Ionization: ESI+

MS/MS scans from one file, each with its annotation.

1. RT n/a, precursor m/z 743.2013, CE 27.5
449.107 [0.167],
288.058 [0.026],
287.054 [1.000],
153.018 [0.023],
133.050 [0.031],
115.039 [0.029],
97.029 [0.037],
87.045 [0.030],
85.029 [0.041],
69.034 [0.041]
The ion is C32H39O20+.
Fragment ions: 69.034 = C4H5O+; 85.029 = C4H5O2+; 287.054 = C15H11O6+; 449.107 = C21H21O11+

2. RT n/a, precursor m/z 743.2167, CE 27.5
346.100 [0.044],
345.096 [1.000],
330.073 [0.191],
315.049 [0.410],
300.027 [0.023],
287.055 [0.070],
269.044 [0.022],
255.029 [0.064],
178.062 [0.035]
Tentative composition C36H39O17+.
Fragment ions: 287.055 = C15H11O6+; 315.049 = C16H11O7+; 330.073 = C17H14O7+•; 345.096 = C18H17O7+

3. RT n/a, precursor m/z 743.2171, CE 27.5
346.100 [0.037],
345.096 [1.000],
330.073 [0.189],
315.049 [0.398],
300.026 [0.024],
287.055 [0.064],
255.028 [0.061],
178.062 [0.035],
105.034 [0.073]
Tentative composition C36H39O17+.
Fragment ions: 105.034 = C7H5O+; 287.055 = C15H11O6+; 315.049 = C16H11O7+; 330.073 = C17H14O7+•; 345.096 = C18H17O7+
